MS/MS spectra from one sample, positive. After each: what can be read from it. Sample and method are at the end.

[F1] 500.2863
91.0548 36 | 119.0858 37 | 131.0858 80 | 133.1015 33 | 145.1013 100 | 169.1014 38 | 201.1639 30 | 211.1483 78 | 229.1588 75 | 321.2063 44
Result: Ion formula C25H42NO9+; adduct and structure open. RT = 9.3 min.
Peak formulas, by exact mass: 321.2063: C19H29O4+ | 229.1588: C16H21O+ | 211.1483: C16H19+ | 201.1639: C15H21+ | 169.1014: C13H13+ | 131.0858: C10H11+ | 119.0858: C9H11+ | 91.0548: C7H7+

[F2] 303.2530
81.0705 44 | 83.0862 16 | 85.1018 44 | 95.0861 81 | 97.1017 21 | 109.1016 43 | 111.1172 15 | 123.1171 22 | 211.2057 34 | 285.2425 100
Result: Level 3: C17H34O4 | [M+H]+ | MG 14:0 or isomer. The spectrum gives chain length, not branching or attachment site. Belongs to monoacylglycerol. RT = 10.1 min.
Peak formulas, by exact mass: 285.2425: C17H33O3+ (H2O lost) | 211.2057: C14H27O+ (C3H8O3 lost) | 123.1171: C9H15+ | 111.1172: C8H15+ | 109.1016: C8H13+ | 97.1017: C7H13+ | 95.0861: C7H11+ | 85.1018: C6H13+ | 83.0862: C6H11+ | 81.0705: C6H9+

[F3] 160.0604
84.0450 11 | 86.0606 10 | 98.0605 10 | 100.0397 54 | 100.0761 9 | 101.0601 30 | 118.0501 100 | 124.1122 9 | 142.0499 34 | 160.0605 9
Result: Ion formula C6H10NO4+; adduct and structure open. RT = 0.8 min.
Peak formulas, by exact mass: 160.0605: C6H10NO4+ (precursor) | 142.0499: C6H8NO3+ (H2O lost) | 118.0501: C4H8NO3+ (C2H2O lost) | 101.0601: C5H9O2+ (CHNO2 lost) | 100.0397: C4H6NO2+ (C2H4O2 lost) | 98.0605: C5H8NO+ (CH2O3 lost) | 86.0606: C4H8NO+ (C2H2O3 lost) | 84.0450: C4H6NO+ (C2H4O3 lost)

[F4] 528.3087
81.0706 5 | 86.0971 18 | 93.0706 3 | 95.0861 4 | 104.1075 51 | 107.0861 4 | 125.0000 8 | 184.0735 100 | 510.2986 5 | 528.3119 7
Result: Fragments are those of a lysophosphatidylcholine. Mass fits LPC 19:5, C27H46NO7P, as [M+H]+. RT = 9.5 min.
Peak formulas, by exact mass: 528.3119: C27H47NO7P+ (precursor) | 510.2986: C27H45NO6P+ (H2O lost) | 184.0735: C5H15NO4P+ | 125.0000: C2H6O4P+ | 104.1075: C5H14NO+ | 86.0971: C5H12N+ | 81.0706: C6H9+

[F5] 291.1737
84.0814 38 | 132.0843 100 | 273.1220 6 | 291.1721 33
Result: Likely formula C13H26N2O3S ([M+H]+, ion C13H27N2O3S+). Likely class: Carboxylic acids and derivatives. RT = 3.6 min.
Peak formulas, by exact mass: 291.1721: C13H27N2O3S+ (precursor) | 132.0843: C6H14NS+ | 84.0814: C5H10N+

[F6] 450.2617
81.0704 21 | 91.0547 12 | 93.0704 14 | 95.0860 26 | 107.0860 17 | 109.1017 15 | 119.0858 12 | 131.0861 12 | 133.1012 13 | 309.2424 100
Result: LPE 16:2, C21H40NO7P, [M+H]+; lysophosphatidylethanolamine by its class-specific fragments. RT = 9.5 min.
Peak formulas, by exact mass: 309.2424: C19H33O3+ | 131.0861: C10H11+ | 119.0858: C9H11+ | 109.1017: C8H13+ | 107.0860: C8H11+ | 95.0860: C7H11+ | 93.0704: C7H9+ | 91.0547: C7H7+ | 81.0704: C6H9+

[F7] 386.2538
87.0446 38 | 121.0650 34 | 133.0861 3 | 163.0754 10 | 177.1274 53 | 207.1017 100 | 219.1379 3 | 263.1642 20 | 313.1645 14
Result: Ion formula C20H36NO6+; adduct and structure open. Likely class: Benzene and substituted derivatives. RT = 8.8 min.
Peak formulas, by exact mass: 313.1645: C16H25O6+ (C4H11N lost) | 207.1017: C12H15O3+ | 177.1274: C12H17O+ | 163.0754: C10H11O2+ | 121.0650: C8H9O+ | 87.0446: C4H7O2+

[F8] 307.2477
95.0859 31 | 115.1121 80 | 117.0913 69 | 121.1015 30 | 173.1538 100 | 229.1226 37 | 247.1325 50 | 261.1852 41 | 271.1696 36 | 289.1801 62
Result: Likely formula C16H34O5 ([M+H]+, ion C16H35O5+). Likely class: Organooxygen compounds. RT = 9.1 min.
Candidates for C16H34O5 [M+H]+, with the chance of each: CCCCOCC(C)OCC(C)OCC(C)OCC(C)O (0.09) | 2-[2-[2-(2-butoxypropoxy)propoxy]propoxy]propan-1-ol, CCCCOC(C)COC(C)COC(C)COC(C)CO (0.03) | something else (0.88)
Peak formulas, by exact mass: 173.1538: C10H21O2+ | 121.1015: C9H13+ | 117.0913: C6H13O2+ | 115.1121: C7H15O+ | 95.0859: C7H11+

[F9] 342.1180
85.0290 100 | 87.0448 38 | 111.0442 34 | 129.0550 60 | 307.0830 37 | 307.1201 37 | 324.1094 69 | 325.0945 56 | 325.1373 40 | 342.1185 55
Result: Ion formula C15H20NO8+; adduct and structure open. RT = 1.8 min.
Peak formulas, by exact mass: 342.1185: C15H20NO8+ (precursor) | 324.1094: C15H18NO7+ (H2O lost) | 307.0830: C15H15O7+ (H2O + NH3 lost) | 129.0550: C6H9O3+ | 111.0442: C6H7O2+ | 87.0448: C4H7O2+ | 85.0290: C4H5O2+

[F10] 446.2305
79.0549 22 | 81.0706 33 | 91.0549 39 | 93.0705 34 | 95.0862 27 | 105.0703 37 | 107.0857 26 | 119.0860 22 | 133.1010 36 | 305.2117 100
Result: Level 3: LPE 16:4 | C21H36NO7P | [M+H]+. RT = 8.7 min.
Peak formulas, by exact mass: 305.2117: C19H29O3+ | 119.0860: C9H11+ | 107.0857: C8H11+ | 105.0703: C8H9+ | 95.0862: C7H11+ | 93.0705: C7H9+ | 91.0549: C7H7+ | 81.0706: C6H9+ | 79.0549: C6H7+

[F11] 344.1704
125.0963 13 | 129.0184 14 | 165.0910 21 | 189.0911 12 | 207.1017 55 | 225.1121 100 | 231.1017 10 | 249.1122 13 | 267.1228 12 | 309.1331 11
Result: Likely formula C16H22O7 ([M+NH4]+, ion C16H26NO7+). RT = 5.9 min.
Peak formulas, by exact mass: 267.1228: C14H19O5+ (C2H7NO2 lost) | 249.1122: C14H17O4+ (C2H9NO3 lost) | 231.1017: C14H15O3+ | 225.1121: C12H17O4+ | 207.1017: C12H15O3+ | 189.0911: C12H13O2+ | 165.0910: C10H13O2+ | 129.0184: C5H5O4+ | 125.0963: C8H13O+

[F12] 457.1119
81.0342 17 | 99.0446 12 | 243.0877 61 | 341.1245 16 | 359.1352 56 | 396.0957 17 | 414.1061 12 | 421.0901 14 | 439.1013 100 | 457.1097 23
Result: Level 3: C17H21N4O9P | [M+H]+ | flavin mononucleotide or isomer | Cc1cc2nc3c(=O)[nH]c(=O)nc-3n(CC(O)C(O)C(O)COP(=O)(O)O)c2cc1C. (Nucleosides, nucleotides, and analogues > Flavin nucleotides). RT = 3.2 min.
Peak formulas, by exact mass: 457.1097: C17H22N4O9P+ (precursor) | 439.1013: C17H20N4O8P+ (H2O lost) | 414.1061: C16H21N3O8P+ (HNCO lost) | 396.0957: C16H19N3O7P+ (CH3NO2 lost) | 359.1352: C17H19N4O5+ (H3PO4 lost) | 99.0446: C5H7O2+ | 81.0342: C5H5O+

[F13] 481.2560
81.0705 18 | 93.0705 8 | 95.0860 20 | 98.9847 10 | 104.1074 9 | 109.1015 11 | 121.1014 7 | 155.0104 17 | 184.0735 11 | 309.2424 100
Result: Lipid LPG 16:2 (C22H41O9P, [M+H]+); chains and positions are not fixed. RT = 9.6 min.
Peak formulas, by exact mass: 309.2424: C19H33O3+ | 184.0735: C9H12O4+• | 155.0104: C3H8O5P+ | 121.1014: C9H13+ | 109.1015: C8H13+ | 98.9847: H4O4P+ | 95.0860: C7H11+ | 93.0705: C7H9+ | 81.0705: C6H9+

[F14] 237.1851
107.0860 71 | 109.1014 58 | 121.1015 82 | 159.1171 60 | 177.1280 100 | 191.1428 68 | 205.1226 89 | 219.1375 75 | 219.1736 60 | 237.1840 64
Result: Ion formula C15H25O2+; adduct and structure open. RT = 9.3 min.
Peak formulas, by exact mass: 237.1840: C15H25O2+ (precursor) | 191.1428: C13H19O+ (C2H6O lost) | 177.1280: C12H17O+ (C3H8O lost) | 159.1171: C12H15+ (C3H10O2 lost) | 121.1015: C9H13+ | 109.1014: C8H13+ | 107.0860: C8H11+

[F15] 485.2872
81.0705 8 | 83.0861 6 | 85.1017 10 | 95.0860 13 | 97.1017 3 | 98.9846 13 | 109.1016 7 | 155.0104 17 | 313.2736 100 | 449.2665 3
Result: C22H45O9P, [M+H]+: LPG 16:0 or an isomer (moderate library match). (lysophosphatidylglycerol). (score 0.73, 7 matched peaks). RT = 13.1 min.
Peak formulas, by exact mass: 449.2665: C22H42O7P+ (2 H2O lost) | 313.2736: C19H37O3+ | 155.0104: C3H8O5P+ | 109.1016: C8H13+

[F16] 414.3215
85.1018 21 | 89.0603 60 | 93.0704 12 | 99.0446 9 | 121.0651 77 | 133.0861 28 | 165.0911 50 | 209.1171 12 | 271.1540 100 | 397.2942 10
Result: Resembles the [M+NH4]+ spectrum of MG 18:3 (m/z 370.2952); the precursor differs by +C2H4O. 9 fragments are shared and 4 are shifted. That gives C23H40O5 ([M+NH4]+). Treat the relationship as a lead only. RT = 10.7 min.
Peak formulas, by exact mass: 271.1540: C14H23O5+ | 209.1171: C12H17O3+ | 165.0911: C10H13O2+ | 121.0651: C8H9O+ | 93.0704: C7H9+ | 85.1018: C6H13+

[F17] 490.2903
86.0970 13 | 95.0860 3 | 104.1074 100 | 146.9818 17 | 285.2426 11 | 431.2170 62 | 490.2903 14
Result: Lipid LPC 14:0 (C22H46NO7P, [M+Na]+), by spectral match. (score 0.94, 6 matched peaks). RT = 9.7 min.
Peak formulas, by exact mass: 490.2903: C22H46NNaO7P+ (precursor) | 431.2170: C19H37NaO7P+ (C3H9N lost) | 285.2426: C17H33O3+ | 146.9818: C2H5NaO4P+ | 104.1074: C5H14NO+ | 86.0970: C5H12N+

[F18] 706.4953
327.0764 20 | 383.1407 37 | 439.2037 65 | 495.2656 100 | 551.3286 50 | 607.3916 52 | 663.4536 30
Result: No annotation. RT = 12.7 min

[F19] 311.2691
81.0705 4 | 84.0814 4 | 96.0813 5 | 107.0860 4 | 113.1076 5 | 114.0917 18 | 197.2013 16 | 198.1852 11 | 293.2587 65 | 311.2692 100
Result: Ion formula C18H35N2O2+; adduct and structure open. RT = 7.8 min.
Candidates for C18H34N2O2 [M+H]+, with the chance of each: 1,8-diazacycloicosane-2,9-dione, O=C1CCCCCCCCCCCNC(=O)CCCCCN1 (0.43) | something else (0.57)
Peak formulas, by exact mass: 311.2692: C18H35N2O2+ (precursor) | 293.2587: C18H33N2O+ (H2O lost) | 198.1852: C12H24NO+ | 197.2013: C12H25N2+ | 114.0917: C6H12NO+ | 113.1076: C6H13N2+ | 107.0860: C8H11+ | 96.0813: C6H10N+ | 84.0814: C5H10N+ | 81.0705: C6H9+

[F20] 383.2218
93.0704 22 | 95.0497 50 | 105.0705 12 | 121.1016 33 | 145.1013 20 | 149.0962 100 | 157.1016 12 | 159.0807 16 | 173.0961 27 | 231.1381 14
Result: Ion formula C24H31O4+; adduct and structure open. RT = 10.9 min.
Peak formulas, by exact mass: 231.1381: C15H19O2+ | 173.0961: C12H13O+ | 159.0807: C11H11O+ | 157.1016: C12H13+ | 149.0962: C10H13O+ | 121.1016: C9H13+ | 105.0705: C8H9+ | 95.0497: C6H7O+ | 93.0704: C7H9+

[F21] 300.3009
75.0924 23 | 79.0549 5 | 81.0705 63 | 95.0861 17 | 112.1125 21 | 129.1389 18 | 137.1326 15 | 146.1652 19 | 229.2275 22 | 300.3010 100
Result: Likely formula C17H37N3O ([M+H]+, ion C17H38N3O+). RT = 7.1 min.
Peak formulas, by exact mass: 300.3010: C17H38N3O+ (precursor) | 229.2275: C13H29N2O+ (C4H9N lost) | 146.1652: C7H20N3+ | 137.1326: C10H17+ | 129.1389: C7H17N2+ | 112.1125: C7H14N+ | 95.0861: C7H11+ | 81.0705: C6H9+ | 79.0549: C6H7+ | 75.0924: C3H11N2+

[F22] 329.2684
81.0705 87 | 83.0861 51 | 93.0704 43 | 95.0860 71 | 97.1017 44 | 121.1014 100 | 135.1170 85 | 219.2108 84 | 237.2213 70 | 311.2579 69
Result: Ion formula C19H37O4+; adduct and structure open. Likely class: Glycerolipids. RT = 10.2 min.
Peak formulas, by exact mass: 311.2579: C19H35O3+ (H2O lost) | 237.2213: C16H29O+ (C3H8O3 lost) | 219.2108: C16H27+ | 135.1170: C10H15+ | 121.1014: C9H13+ | 97.1017: C7H13+ | 95.0860: C7H11+ | 93.0704: C7H9+ | 83.0861: C6H11+ | 81.0705: C6H9+

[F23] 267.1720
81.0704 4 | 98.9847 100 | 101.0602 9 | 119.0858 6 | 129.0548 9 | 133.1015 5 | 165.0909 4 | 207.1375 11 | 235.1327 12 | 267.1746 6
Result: Likely formula C12H27O4P ([M+H]+, ion C12H28O4P+). RT = 10.2 min.
Candidates for C12H27O4P [M+H]+, with the chance of each: Tributyl phosphate, CCCCOP(=O)(OCCCC)OCCCC (0.30) | Triisobutyl phosphate, CC(C)COP(=O)(OCC(C)C)OCC(C)C (0.04) | tritert-butyl phosphate, CC(C)(C)OP(=O)(OC(C)(C)C)OC(C)(C)C (0.03) | something else (0.63)
Peak formulas, by exact mass: 267.1746: C12H28O4P+ (precursor) | 119.0858: C9H11+ | 98.9847: H4O4P+ | 81.0704: C6H9+

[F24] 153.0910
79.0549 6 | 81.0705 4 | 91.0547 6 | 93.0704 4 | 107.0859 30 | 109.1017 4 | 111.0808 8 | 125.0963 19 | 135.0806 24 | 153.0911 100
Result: Ion formula C9H13O2+; adduct and structure open. RT = 8.3 min.
Peak formulas, by exact mass: 153.0911: C9H13O2+ (precursor) | 135.0806: C9H11O+ (H2O lost) | 125.0963: C8H13O+ (CO lost) | 111.0808: C7H11O+ (C2H2O lost) | 109.1017: C8H13+ (CO2 lost) | 107.0859: C8H11+ (CH2O2 lost) | 93.0704: C7H9+ (C2H4O2 lost) | 91.0547: C7H7+ (C2H6O2 lost) | 81.0705: C6H9+ (C3H4O2 lost) | 79.0549: C6H7+ (C3H6O2 lost)

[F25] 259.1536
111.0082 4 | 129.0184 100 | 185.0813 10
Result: Likely formula C13H22O5 ([M+H]+, ion C13H23O5+). RT = 10.8 min.
Candidates for C13H22O5 [M+H]+, with the chance of each: dibutyl 2-acetylpropanedioate, CCCCOC(=O)C(C(C)=O)C(=O)OCCCC (0.13) | dibutyl 3-oxopentanedioate, CCCCOC(=O)CC(=O)CC(=O)OCCCC (0.04) | something else (0.83)
Peak formulas, by exact mass: 185.0813: C9H13O4+ (C4H10O lost) | 129.0184: C5H5O4+ | 111.0082: C5H3O3+

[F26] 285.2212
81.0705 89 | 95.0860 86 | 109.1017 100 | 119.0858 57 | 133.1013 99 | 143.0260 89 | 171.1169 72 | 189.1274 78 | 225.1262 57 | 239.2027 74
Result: Ion formula C20H29O+; adduct and structure open. RT = 10.1 min.
Candidates, with the chance of each: 3,4-didehydro retinol, CC(C=CC1=C(C)C=CCC1(C)C)=CC=CC(C)=CCO as [M+H]+ (0.16) | C=CC1(C)CC=C2C(CCC3C(C)(C(=O)O)CCCC23C)C1 as [M+H-H2O]+ (0.04) | something else (0.80)
Peak formulas, by exact mass: 189.1274: C13H17O+ (C7H12 lost) | 171.1169: C13H15+ | 119.0858: C9H11+ | 109.1017: C8H13+ | 95.0860: C7H11+ | 81.0705: C6H9+

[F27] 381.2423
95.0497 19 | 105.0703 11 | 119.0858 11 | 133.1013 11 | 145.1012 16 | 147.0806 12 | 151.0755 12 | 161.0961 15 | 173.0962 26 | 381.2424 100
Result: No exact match. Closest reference: Gestodene, C#CC1(O)C=CC2C3CCC4=CC(=O)CCC4C3CCC21CC ([M+H]+ 311.2006), shifted by +70.0419 (+C4H6O). 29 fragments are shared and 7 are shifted. That gives C25H32O3 ([M+H]+). The scaffold is a hypothesis. RT = 8.1 min.
Peak formulas, by exact mass: 381.2424: C25H33O3+ (precursor) | 173.0962: C12H13O+ | 161.0961: C11H13O+ | 151.0755: C9H11O2+ | 147.0806: C10H11O+ | 119.0858: C9H11+ | 105.0703: C8H9+

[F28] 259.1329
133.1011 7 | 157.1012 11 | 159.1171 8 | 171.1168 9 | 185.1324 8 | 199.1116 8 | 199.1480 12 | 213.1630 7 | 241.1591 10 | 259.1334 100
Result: Ion formula C16H19O3+; adduct and structure open. RT = 10.2 min.
Peak formulas, by exact mass: 259.1334: C16H19O3+ (precursor) | 199.1116: C14H15O+ (C2H4O2 lost) | 185.1324: C14H17+ (C2H2O3 lost) | 171.1168: C13H15+ (C3H4O3 lost) | 159.1171: C12H15+ | 157.1012: C12H13+

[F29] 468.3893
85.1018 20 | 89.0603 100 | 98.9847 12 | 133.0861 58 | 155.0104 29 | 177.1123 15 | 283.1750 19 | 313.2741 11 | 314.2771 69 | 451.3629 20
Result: Likely formula C24H50O7 ([M+NH4]+, ion C24H54NO7+). Likely class: Organooxygen compounds. RT = 10.9 min.
Candidates for C24H50O7 [M+NH4]+, with the chance of each: Hexaethylene glycol monododecyl ether, CCCCCCCCCCCCOCCOCCOCCOCCOCCOCCO (0.46) | something else (0.54)
Peak formulas, by exact mass: 451.3629: C24H51O7+ (NH3 lost) | 283.1750: C12H27O7+ | 85.1018: C6H13+

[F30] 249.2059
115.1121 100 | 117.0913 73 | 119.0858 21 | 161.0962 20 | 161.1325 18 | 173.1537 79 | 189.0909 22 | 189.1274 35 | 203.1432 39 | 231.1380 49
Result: Likely formula C13H28O4 ([M+H]+, ion C13H29O4+). RT = 8.1 min.
Peak formulas, by exact mass: 173.1537: C10H21O2+ (C3H8O2 lost) | 161.1325: C12H17+ (CH12O4 lost) | 119.0858: C9H11+ | 117.0913: C6H13O2+ | 115.1121: C7H15O+

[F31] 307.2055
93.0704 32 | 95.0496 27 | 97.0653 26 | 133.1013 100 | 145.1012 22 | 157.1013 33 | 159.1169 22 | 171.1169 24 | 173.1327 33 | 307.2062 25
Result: Ion formula probably C22H27O+. RT = 11.1 min.
Peak formulas, by exact mass: 307.2062: C22H27O+ (precursor) | 173.1327: C13H17+ | 171.1169: C13H15+ | 159.1169: C12H15+ | 157.1013: C12H13+ | 97.0653: C6H9O+ | 95.0496: C6H7O+ | 93.0704: C7H9+

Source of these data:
Source given for the study: environmental samples
MS platform: Q Exactive
Preparation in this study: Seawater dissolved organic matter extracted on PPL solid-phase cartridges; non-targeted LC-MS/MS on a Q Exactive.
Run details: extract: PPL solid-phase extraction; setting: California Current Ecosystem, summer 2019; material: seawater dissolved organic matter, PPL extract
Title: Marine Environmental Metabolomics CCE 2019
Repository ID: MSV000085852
